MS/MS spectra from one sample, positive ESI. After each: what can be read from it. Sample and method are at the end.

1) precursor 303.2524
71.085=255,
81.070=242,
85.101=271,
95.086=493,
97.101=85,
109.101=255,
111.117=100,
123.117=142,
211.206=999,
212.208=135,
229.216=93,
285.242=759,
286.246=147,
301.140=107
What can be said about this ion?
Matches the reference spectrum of MG 14:0: C17H34O4, ion [M+H]+. (monoacylglycerol). Retention time: 13.0 min.
Peak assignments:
m/z 71.085 C5H11+
m/z 81.070 C6H9+
m/z 85.101 C6H13+
m/z 95.086 C7H11+
m/z 97.101 C7H13+
m/z 109.101 C8H13+
m/z 111.117 C8H15+
m/z 123.117 C9H15+
m/z 211.206 C14H27O+ (C3H8O3 lost)
m/z 229.216 C14H29O2+ (C3H6O2 lost)
m/z 285.242 C17H33O3+ (H2O lost)

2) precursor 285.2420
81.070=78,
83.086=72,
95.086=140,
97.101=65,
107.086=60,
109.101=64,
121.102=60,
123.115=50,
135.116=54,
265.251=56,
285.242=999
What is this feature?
The ion is C17H33O3+. Confidence 1.00. Retention time: 13.0 min.
Peak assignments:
m/z 81.070 C6H9+
m/z 83.086 C6H11+
m/z 95.086 C7H11+
m/z 97.101 C7H13+
m/z 107.086 C8H11+
m/z 109.101 C8H13+
m/z 121.102 C9H13+
m/z 135.116 C10H15+
m/z 285.242 C17H33O3+ precursor

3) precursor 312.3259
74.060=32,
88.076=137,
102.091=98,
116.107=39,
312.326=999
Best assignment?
C20H42NO+; most likely C20H41NO as [M+H]+. No structure assigned. Class: Fatty Acyls. Confidence 0.99. Retention time: 17.7 min.
Peak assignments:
m/z 74.060 C3H8NO+
m/z 88.076 C4H10NO+
m/z 102.091 C5H12NO+
m/z 116.107 C6H14NO+
m/z 312.326 C20H42NO+ precursor
Possible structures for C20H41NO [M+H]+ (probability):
Icosanamide, CCCCCCCCCCCCCCCCCCCC(N)=O 0.50
3,7,11,15-tetramethylhexadecanamide, CC(C)CCCC(C)CCCC(C)CCCC(C)CC(N)=O 0.04
none of these 0.46

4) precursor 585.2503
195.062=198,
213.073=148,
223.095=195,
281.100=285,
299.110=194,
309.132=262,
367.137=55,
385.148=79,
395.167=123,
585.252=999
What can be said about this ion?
C26H42NaO13+; most likely C26H42O13 as [M+Na]+. No structure assigned. Class: Carboxylic acids and derivatives. Confidence 0.99. Retention time: 10.2 min.
Peak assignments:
m/z 195.062 C8H12NaO4+
m/z 213.073 C8H14NaO5+
m/z 223.095 C10H16NaO4+
m/z 281.100 C12H18NaO6+
m/z 299.110 C12H20NaO7+
m/z 309.132 C14H22NaO6+
m/z 367.137 C16H24NaO8+
m/z 385.148 C18H25O9+
m/z 395.167 C18H28NaO8+
m/z 585.252 C26H42NaO13+ precursor
Possible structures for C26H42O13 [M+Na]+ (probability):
CCOC(=O)CC(C)OC(=O)CC(C)OC(=O)CC(C)OC(=O)CC(C)OC(=O)CC(C)OC(=O)CC(C)O (in silico) 0.15
none of these 0.85

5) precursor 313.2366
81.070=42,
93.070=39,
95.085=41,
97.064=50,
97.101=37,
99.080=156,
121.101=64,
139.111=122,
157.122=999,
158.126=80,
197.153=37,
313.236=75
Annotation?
The ion is C18H33O4+. Confidence 1.00. Retention time: 12.1 min.
Peak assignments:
m/z 81.070 C6H9+
m/z 95.085 C7H11+
m/z 97.064 C6H9O+
m/z 99.080 C6H11O+
m/z 121.101 C9H13+
m/z 139.111 C9H15O+
m/z 157.122 C9H17O2+
m/z 313.236 C18H33O4+ precursor

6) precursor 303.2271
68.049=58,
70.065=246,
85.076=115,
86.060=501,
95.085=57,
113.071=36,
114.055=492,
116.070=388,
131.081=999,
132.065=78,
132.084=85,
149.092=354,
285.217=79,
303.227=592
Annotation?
C15H31N2O4+; most likely C15H30N2O4 as [M+H]+. No structure assigned. Confidence 0.99. Retention time: 7.6 min.
Peak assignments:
m/z 68.049 C4H6N+
m/z 70.065 C4H8N+
m/z 85.076 C4H9N2+
m/z 86.060 C4H8NO+
m/z 95.085 C7H11+
m/z 114.055 C5H8NO2+
m/z 116.070 C5H10NO2+
m/z 132.065 C5H10NO3+
m/z 149.092 C5H13N2O3+
m/z 285.217 C15H29N2O3+ (H2O lost)
m/z 303.227 C15H31N2O4+ precursor

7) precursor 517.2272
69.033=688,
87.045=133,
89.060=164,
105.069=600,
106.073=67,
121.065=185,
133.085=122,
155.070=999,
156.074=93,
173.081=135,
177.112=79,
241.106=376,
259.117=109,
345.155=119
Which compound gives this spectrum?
The ion is C24H37O12+. Confidence 0.95. Retention time: 10.4 min.
Peak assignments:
m/z 69.033 C4H5O+
m/z 87.045 C4H7O2+
m/z 89.060 C4H9O2+
m/z 105.069 C8H9+
m/z 121.065 C8H9O+
m/z 133.085 C6H13O3+
m/z 155.070 C8H11O3+
m/z 173.081 C8H13O4+
m/z 177.112 C8H17O4+
m/z 241.106 C12H17O5+
m/z 259.117 C12H19O6+
m/z 345.155 C16H25O8+

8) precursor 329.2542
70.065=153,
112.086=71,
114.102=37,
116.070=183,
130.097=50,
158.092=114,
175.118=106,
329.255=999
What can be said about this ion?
C16H33N4O3+; most likely C16H32N4O3 as [M+H]+. No structure assigned. Class: Carboxylic acids and derivatives. Confidence 0.98. Retention time: 7.5 min.
Peak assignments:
m/z 70.065 C4H8N+
m/z 112.086 C5H10N3+
m/z 114.102 C5H12N3+
m/z 116.070 C5H10NO2+
m/z 130.097 C5H12N3O+
m/z 158.092 C6H12N3O2+
m/z 175.118 C6H15N4O2+
m/z 329.255 C16H33N4O3+ precursor

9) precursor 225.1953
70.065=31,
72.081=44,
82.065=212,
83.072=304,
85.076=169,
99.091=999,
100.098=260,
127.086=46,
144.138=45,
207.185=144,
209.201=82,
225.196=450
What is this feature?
The ion is C13H25N2O+. Confidence 0.98. Retention time: 8.8 min.
Peak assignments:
m/z 72.081 C4H10N+
m/z 82.065 C5H8N+
m/z 85.076 C4H9N2+
m/z 99.091 C5H11N2+
m/z 127.086 C6H11N2O+ (C7H14 lost)
m/z 144.138 C8H18NO+ (C5H7N lost)
m/z 207.185 C13H23N2+ (H2O lost)
m/z 225.196 C13H25N2O+ precursor

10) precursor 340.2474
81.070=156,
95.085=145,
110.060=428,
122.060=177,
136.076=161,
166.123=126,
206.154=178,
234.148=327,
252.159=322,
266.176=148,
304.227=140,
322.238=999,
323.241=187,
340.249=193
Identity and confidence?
C19H34NO4+; most likely C19H33NO4 as [M+H]+. No structure assigned. Confidence 0.94. Retention time: 8.4 min.
Peak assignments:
m/z 81.070 C6H9+
m/z 95.085 C7H11+
m/z 110.060 C6H8NO+
m/z 122.060 C7H8NO+
m/z 136.076 C8H10NO+
m/z 166.123 C10H16NO+
m/z 206.154 C13H20NO+
m/z 252.159 C14H22NO3+ (C5H12O lost)
m/z 266.176 C15H24NO3+ (C4H10O lost)
m/z 304.227 C19H30NO2+ (2 H2O lost)
m/z 322.238 C19H32NO3+ (H2O lost)
m/z 340.249 C19H34NO4+ precursor
Possible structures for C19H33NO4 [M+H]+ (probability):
CCCCCC(O)C=CC1CCC(=O)N1CCCCCCC(=O)O 0.13
CCCCCON=CC1C2CCC(O2)C1CCCCCCC(=O)O 0.06
none of these 0.81

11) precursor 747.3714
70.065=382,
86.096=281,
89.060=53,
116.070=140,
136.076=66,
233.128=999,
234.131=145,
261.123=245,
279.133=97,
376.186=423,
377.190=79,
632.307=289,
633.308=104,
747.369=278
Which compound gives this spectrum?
C39H51N6O9+; most likely C39H50N6O9 as [M+H]+. No structure assigned. Class: Polypeptides. Confidence 0.99. Retention time: 7.0 min.
Peak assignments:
m/z 70.065 C4H8N+
m/z 86.096 C5H12N+
m/z 116.070 C5H10NO2+
m/z 136.076 C8H10NO+
m/z 233.128 C13H17N2O2+
m/z 261.123 C14H17N2O3+
m/z 376.186 C19H26N3O5+
m/z 632.307 C34H42N5O7+
m/z 747.369 C39H51N6O9+ precursor
Possible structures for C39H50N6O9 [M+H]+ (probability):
CC(C)CC(NC(=O)C(Cc1ccccc1)NC(=O)C1CCC(=O)N1)C(=O)N1CCCC1C(=O)NC(Cc1ccc(O)cc1)C(=O)N1CCCC1C(=O)O (in silico) 0.16
none of these 0.84

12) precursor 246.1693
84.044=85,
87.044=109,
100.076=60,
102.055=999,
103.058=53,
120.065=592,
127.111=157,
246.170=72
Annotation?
The ion is C12H24NO4+. Confidence 1.00. Retention time: 7.6 min.
Peak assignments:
m/z 84.044 C4H6NO+
m/z 87.044 C4H7O2+
m/z 100.076 C5H10NO+
m/z 102.055 C4H8NO2+
m/z 120.065 C4H10NO3+
m/z 127.111 C8H15O+
m/z 246.170 C12H24NO4+ precursor

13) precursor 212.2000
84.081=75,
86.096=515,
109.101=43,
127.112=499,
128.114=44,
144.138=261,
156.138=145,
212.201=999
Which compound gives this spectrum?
C13H26NO+; most likely C13H25NO as [M+H]+. No structure assigned. Confidence 0.94. Retention time: 9.2 min.
Peak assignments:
m/z 84.081 C5H10N+
m/z 86.096 C5H12N+
m/z 109.101 C8H13+
m/z 127.112 C8H15O+ (C5H11N lost)
m/z 144.138 C8H18NO+ (C5H8 lost)
m/z 156.138 C9H18NO+ (C4H8 lost)
m/z 212.201 C13H26NO+ precursor
Possible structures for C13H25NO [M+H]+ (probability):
C=CCCCNC(=O)CCCCCCC (in silico) 0.12
1-(2-methylpyrrolidin-1-yl)octan-1-one, CCCCCCCC(=O)N1CCCC1C 0.04
none of these 0.84

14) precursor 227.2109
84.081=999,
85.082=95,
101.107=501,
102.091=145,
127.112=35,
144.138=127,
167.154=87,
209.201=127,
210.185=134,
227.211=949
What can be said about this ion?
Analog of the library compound (CCCCCCCC(=O)NCCCCCN); mass difference -2.0157, -H2. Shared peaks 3, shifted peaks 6. So [M+H]+ of C13H26N2O. Most simply two fewer hydrogens (one more ring or double bond), position undetermined. The formula is firmer than the structure. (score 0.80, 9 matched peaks). Retention time: 9.2 min.
Peak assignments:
m/z 84.081 C5H10N+
m/z 101.107 C5H13N2+
m/z 127.112 C8H15O+
m/z 144.138 C8H18NO+ (C5H9N lost)
m/z 210.185 C13H24NO+ (NH3 lost)
m/z 227.211 C13H27N2O+ precursor

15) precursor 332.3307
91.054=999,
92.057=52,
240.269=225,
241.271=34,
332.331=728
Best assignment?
Benzyl-dimethyl-tetradecylammonium, CCCCCCCCCCCCCC[N+](C)(C)Cc1ccccc1 or a close isomer (C23H42N, [M]+). Class: Benzene and substituted derivatives. Confidence 0.93. Retention time: 13.2 min.
Peak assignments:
m/z 91.054 C7H7+
m/z 240.269 C16H34N+ (C7H8 lost)
m/z 332.331 C23H42N+ precursor
Possible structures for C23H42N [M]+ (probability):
Benzyl-dimethyl-tetradecylammonium, CCCCCCCCCCCCCC[N+](C)(C)Cc1ccccc1 0.93
none of these 0.07

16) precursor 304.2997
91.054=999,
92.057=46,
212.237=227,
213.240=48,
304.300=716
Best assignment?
Benzododecinium, CCCCCCCCCCCC[N+](C)(C)Cc1ccccc1 or a close isomer (C21H38N, [M]+). Class: Benzene and substituted derivatives. Confidence 0.96. Retention time: 11.8 min.
Peak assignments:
m/z 91.054 C7H7+
m/z 212.237 C14H30N+ (C7H8 lost)
m/z 304.300 C21H38N+ precursor
Possible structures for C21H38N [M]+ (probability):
Benzododecinium, CCCCCCCCCCCC[N+](C)(C)Cc1ccccc1 0.96
none of these 0.04

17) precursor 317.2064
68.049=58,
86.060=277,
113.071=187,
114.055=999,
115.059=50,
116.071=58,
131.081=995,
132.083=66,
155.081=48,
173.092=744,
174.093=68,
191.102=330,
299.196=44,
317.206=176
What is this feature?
C15H29N2O5+; most likely C15H28N2O5 as [M+H]+. No structure assigned. Class: Carboxylic acids and derivatives. Confidence 0.86. Retention time: 7.1 min.
Peak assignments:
m/z 68.049 C4H6N+
m/z 86.060 C4H8NO+
m/z 113.071 C5H9N2O+
m/z 114.055 C5H8NO2+
m/z 116.071 C5H10NO2+
m/z 155.081 C7H11N2O2+
m/z 173.092 C7H13N2O3+
m/z 191.102 C7H15N2O4+
m/z 299.196 C15H27N2O4+ (H2O lost)
m/z 317.206 C15H29N2O5+ precursor
Possible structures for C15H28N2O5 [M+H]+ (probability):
CCCCCCCC(=O)N(O)CCCC(NC(C)=O)C(=O)O (in silico) 0.12
none of these 0.88

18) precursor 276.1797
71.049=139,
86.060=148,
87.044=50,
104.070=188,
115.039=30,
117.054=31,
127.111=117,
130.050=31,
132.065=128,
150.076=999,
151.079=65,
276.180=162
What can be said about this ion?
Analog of Thr-C8:0 (CCCCCCCC(=O)NC(C(=O)O)C(C)O); mass difference +30.0106, +CH2O. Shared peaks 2, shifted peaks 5. Likely C13H25NO5, observed as [M+H]+. The link is tentative. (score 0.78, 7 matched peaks). Retention time: 7.1 min.
Peak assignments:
m/z 86.060 C4H8NO+
m/z 104.070 C4H10NO2+
m/z 115.039 C5H7O3+
m/z 127.111 C8H15O+
m/z 132.065 C5H10NO3+
m/z 150.076 C5H12NO4+
m/z 276.180 C13H26NO5+ precursor

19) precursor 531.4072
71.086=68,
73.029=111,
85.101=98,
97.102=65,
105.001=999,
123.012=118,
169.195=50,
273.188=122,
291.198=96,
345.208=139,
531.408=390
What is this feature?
C30H59O5S+; most likely C30H58O5S as [M+H]+. No structure assigned. Class: Carboxylic acids and derivatives. Confidence 0.99. Retention time: 19.6 min.
Peak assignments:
m/z 71.086 C5H11+
m/z 73.029 C3H5O2+
m/z 85.101 C6H13+
m/z 105.001 C3H5O2S+
m/z 123.012 C3H7O3S+
m/z 169.195 C12H25+
m/z 273.188 C15H29O2S+
m/z 291.198 C15H31O3S+
m/z 345.208 C18H33O4S+
m/z 531.408 C30H59O5S+ precursor
Possible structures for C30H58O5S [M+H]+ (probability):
Didodecyl 3,3'-sulphinylbispropionate, CCCCCCCCCCCCOC(=O)CC[S+]([O-])CCC(=O)OCCCCCCCCCCCC 0.44
CCCCCCCCCCCCOC(=O)CCSCCC(=O)OCCCCCCC(O)CCCCC 0.04
CCCCCCCCCCCCOC(=O)CCSCC(O)C(=O)OCCCCCCCCCCCC 0.03
CCCCCCCCCCCCOC(=O)CCSCCC(=O)OCCCCCCCCCCCCO (in silico) 0.03
none of these 0.46

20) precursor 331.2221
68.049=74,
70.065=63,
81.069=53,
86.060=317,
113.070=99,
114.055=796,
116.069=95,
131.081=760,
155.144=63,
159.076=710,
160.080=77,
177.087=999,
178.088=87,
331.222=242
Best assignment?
C16H31N2O5+; most likely C16H30N2O5 as [M+H]+. No structure assigned. Class: Carboxylic acids and derivatives. Confidence 0.85. Retention time: 8.8 min.
Peak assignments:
m/z 68.049 C4H6N+
m/z 70.065 C4H8N+
m/z 81.069 C6H9+
m/z 86.060 C4H8NO+
m/z 113.070 C5H9N2O+
m/z 114.055 C5H8NO2+
m/z 159.076 C6H11N2O3+
m/z 177.087 C6H13N2O4+
m/z 331.222 C16H31N2O5+ precursor

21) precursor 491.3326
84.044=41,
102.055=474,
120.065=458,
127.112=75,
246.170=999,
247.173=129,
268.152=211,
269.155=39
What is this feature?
The ion is C24H47N2O8+. Confidence 0.98. Retention time: 7.7 min.
Peak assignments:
m/z 84.044 C4H6NO+
m/z 102.055 C4H8NO2+
m/z 120.065 C4H10NO3+
m/z 127.112 C8H15O+
m/z 246.170 C12H24NO4+

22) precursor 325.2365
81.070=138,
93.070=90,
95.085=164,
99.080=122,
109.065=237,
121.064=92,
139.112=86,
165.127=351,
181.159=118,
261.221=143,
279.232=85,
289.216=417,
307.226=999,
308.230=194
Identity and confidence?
C19H33O4+; most likely C19H32O4 as [M+H]+. No structure assigned. Confidence 0.94. Retention time: 11.4 min.
Peak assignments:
m/z 81.070 C6H9+
m/z 93.070 C7H9+
m/z 95.085 C7H11+
m/z 99.080 C6H11O+
m/z 109.065 C7H9O+
m/z 121.064 C8H9O+
m/z 139.112 C9H15O+
m/z 165.127 C11H17O+
m/z 181.159 C12H21O+
m/z 261.221 C18H29O+ (CH2O2 + H2O lost)
m/z 279.232 C18H31O2+ (CH2O2 lost)
m/z 289.216 C19H29O2+ (2 H2O lost)
m/z 307.226 C19H31O3+ (H2O lost)

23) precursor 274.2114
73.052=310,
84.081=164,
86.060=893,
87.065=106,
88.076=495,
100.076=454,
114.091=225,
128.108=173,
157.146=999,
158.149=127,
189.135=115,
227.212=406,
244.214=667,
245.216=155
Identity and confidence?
Putatively Fragin (C13H27N3O3, [M+H]+): CCCCCCCC(=O)NCC(C(C)C)[N+]([O-])=NO. Class: Organic nitrogen compounds > Organonitrogen compounds. Retention time: 9.2 min.
Peak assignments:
m/z 84.081 C5H10N+
m/z 86.060 C4H8NO+
m/z 88.076 C4H10NO+
m/z 100.076 C5H10NO+
m/z 114.091 C6H12NO+
m/z 128.108 C7H14NO+

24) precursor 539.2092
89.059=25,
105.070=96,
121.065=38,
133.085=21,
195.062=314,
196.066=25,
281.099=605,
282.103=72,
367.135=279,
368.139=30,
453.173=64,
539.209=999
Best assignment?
The ion is C24H36NaO12+. Confidence 0.98. Retention time: 10.4 min.
Peak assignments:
m/z 89.059 C4H9O2+
m/z 105.070 C8H9+
m/z 121.065 C8H9O+
m/z 195.062 C8H12NaO4+
m/z 281.099 C12H18NaO6+
m/z 367.135 C16H24NaO8+
m/z 453.173 C20H30NaO10+ (C4H6O2 lost)
m/z 539.209 C24H36NaO12+ precursor

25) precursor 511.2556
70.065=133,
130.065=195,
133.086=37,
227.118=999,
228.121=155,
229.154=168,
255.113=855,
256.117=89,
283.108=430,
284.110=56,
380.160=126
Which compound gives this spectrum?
C27H35N4O6+; most likely C27H34N4O6 as [M+H]+. No structure assigned. Confidence 0.97. Retention time: 7.2 min.
Peak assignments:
m/z 70.065 C4H8N+
m/z 130.065 C9H8N+
m/z 227.118 C14H15N2O+
m/z 229.154 C11H21N2O3+
m/z 255.113 C15H15N2O2+
m/z 283.108 C16H15N2O3+
m/z 380.160 C21H22N3O4+

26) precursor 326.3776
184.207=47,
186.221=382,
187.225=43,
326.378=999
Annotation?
Didecyl-dimethylammonium, CCCCCCCCCC[N+](C)(C)CCCCCCCCCC or a close isomer (C22H48N, [M]+). Class: Organonitrogen compounds. Confidence 0.96. Retention time: 14.0 min.
Peak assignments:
m/z 184.207 C12H26N+
m/z 186.221 C12H28N+
m/z 326.378 C22H48N+ precursor
Possible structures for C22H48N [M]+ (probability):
Didecyl-dimethylammonium, CCCCCCCCCC[N+](C)(C)CCCCCCCCCC 0.96
none of these 0.04

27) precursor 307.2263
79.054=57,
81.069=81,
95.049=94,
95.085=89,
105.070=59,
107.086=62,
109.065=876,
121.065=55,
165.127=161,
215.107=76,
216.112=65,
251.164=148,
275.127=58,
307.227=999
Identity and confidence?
The ion is C19H31O3+. Confidence 1.00. Retention time: 11.6 min.
Peak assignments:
m/z 79.054 C6H7+
m/z 81.069 C6H9+
m/z 95.049 C6H7O+
m/z 95.085 C7H11+
m/z 105.070 C8H9+
m/z 107.086 C8H11+
m/z 109.065 C7H9O+
m/z 121.065 C8H9O+
m/z 165.127 C11H17O+
m/z 251.164 C15H23O3+ (C4H8 lost)
m/z 307.227 C19H31O3+ precursor

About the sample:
Species: Burkholderia cenocepacia
Instrument: impact II
Method: positive mode, impact II
Medium: M9 minimal medium
Genotype: wild type
Extract: C18 SPE
Strain: K56-2
Project: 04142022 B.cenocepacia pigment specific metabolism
